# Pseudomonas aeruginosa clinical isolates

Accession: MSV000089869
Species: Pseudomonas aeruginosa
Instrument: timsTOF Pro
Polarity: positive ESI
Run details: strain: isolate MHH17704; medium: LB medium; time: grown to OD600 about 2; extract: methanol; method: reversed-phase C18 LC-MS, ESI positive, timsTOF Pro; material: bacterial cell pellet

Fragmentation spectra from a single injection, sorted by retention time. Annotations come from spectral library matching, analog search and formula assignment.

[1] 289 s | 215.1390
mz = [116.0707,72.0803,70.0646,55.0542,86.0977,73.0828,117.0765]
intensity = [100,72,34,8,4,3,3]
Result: Putatively Valylproline (C10H18N2O3, [M+H]+): CC(C)C(N)C(=O)N1CCCC1C(=O)O. Class: Organic acids and derivatives > Carboxylic acids and derivatives.

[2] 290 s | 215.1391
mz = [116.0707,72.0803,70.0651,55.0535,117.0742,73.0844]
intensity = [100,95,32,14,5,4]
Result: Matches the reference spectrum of Valylproline. Formula C10H18N2O3, ion [M+H]+, structure CC(C)C(N)C(=O)N1CCCC1C(=O)O. Class: Carboxylic acids and derivatives.

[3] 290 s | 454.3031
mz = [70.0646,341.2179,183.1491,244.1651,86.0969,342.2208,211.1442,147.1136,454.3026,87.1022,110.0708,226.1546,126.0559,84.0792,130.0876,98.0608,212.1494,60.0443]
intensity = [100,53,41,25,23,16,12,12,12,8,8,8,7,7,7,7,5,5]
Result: Ion C22H40N5O5+, likely [M+H]+ of C22H39N5O5; structure open. Likely class: Polypeptides.
Structure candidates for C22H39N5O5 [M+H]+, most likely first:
0.20 CCC(C)C(N)C(=O)N1CCCC1C(=O)N1CCCC1C(=O)NC(CCCCN)C(=O)O (in silico)
0.80 other

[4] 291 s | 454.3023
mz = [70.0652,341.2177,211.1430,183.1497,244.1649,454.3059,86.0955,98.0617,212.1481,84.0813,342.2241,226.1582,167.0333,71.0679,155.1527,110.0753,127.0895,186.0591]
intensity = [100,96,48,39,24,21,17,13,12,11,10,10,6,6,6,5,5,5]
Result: Ion C22H40N5O5+, likely [M+H]+ of C22H39N5O5; structure open. Likely class: Polypeptides.
Structure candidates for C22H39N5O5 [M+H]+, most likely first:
0.20 CCC(C)C(N)C(=O)N1CCCC1C(=O)N1CCCC1C(=O)NC(CCCCN)C(=O)O (in silico)
0.80 other

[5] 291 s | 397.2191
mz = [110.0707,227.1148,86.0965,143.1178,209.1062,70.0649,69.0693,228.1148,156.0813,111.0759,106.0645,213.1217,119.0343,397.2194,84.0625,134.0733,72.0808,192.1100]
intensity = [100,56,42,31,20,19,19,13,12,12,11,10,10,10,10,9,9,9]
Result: Ion C17H29N6O5+, likely [M+H]+ of C17H28N6O5; structure open. Likely class: Polypeptides.

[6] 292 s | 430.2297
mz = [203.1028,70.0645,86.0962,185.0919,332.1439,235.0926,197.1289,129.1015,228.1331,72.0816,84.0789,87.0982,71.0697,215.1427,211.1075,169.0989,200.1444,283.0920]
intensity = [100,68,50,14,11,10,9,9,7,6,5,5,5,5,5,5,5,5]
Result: Ion C18H32N5O7+, likely [M+H]+ of C18H31N5O7; structure open. Likely class: Polypeptides.
Structure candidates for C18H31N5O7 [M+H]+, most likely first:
0.14 CCC(C)C(N)C(=O)NC(CC(N)=O)C(=O)N1CCCC1C(=O)NC(CO)C(=O)O (in silico)
0.86 other

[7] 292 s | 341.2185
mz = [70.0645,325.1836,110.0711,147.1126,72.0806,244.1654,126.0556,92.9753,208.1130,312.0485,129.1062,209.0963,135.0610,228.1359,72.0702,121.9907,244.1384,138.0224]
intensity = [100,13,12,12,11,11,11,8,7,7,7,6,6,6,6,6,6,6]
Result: Composition C16H29N4O4+; not identified further.

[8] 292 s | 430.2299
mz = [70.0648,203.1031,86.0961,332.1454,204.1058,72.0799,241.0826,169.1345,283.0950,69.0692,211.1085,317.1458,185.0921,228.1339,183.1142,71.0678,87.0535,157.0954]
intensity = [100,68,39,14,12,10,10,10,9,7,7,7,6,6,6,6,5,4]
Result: Ion C18H32N5O7+, likely [M+H]+ of C18H31N5O7; structure open. Likely class: Polypeptides.
Structure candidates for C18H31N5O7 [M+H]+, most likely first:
0.14 CCC(C)C(N)C(=O)NC(CC(N)=O)C(=O)N1CCCC1C(=O)NC(CO)C(=O)O (in silico)
0.86 other

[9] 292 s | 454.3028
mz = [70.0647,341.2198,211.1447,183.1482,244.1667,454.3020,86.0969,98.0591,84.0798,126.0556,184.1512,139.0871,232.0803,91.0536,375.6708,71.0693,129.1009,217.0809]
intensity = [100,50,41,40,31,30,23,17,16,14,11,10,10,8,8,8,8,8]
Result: Ion C22H40N5O5+, likely [M+H]+ of C22H39N5O5; structure open. Likely class: Polypeptides.
Structure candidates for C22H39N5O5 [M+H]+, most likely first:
0.20 CCC(C)C(N)C(=O)N1CCCC1C(=O)N1CCCC1C(=O)NC(CCCCN)C(=O)O (in silico)
0.80 other

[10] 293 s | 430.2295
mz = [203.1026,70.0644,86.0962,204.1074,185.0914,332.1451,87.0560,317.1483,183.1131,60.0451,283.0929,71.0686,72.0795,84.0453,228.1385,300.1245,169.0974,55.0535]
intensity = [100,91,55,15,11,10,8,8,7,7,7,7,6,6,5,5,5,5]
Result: Ion C18H32N5O7+, likely [M+H]+ of C18H31N5O7; structure open. Likely class: Polypeptides.
Structure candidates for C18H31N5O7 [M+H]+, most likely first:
0.14 CCC(C)C(N)C(=O)NC(CC(N)=O)C(=O)N1CCCC1C(=O)NC(CO)C(=O)O (in silico)
0.86 other

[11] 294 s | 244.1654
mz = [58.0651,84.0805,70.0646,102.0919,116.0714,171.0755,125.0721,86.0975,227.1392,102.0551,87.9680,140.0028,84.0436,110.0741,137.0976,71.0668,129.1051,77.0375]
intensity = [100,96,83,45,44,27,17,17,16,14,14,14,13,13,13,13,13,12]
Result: Composition C11H22N3O3+; not identified further.
Structure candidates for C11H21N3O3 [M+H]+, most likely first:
0.07 prolyllysine, NCCCCC(NC(=O)C1CCCN1)C(=O)O
0.06 Lysylproline, NCCCCC(N)C(=O)N1CCCC1C(=O)O
0.87 other

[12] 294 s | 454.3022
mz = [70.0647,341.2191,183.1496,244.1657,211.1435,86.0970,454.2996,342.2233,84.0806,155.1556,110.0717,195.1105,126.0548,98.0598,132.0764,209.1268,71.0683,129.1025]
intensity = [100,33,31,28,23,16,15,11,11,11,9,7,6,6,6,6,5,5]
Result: Ion C22H40N5O5+, likely [M+H]+ of C22H39N5O5; structure open. Likely class: Polypeptides.
Structure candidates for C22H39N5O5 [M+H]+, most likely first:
0.20 CCC(C)C(N)C(=O)N1CCCC1C(=O)N1CCCC1C(=O)NC(CCCCN)C(=O)O (in silico)
0.80 other
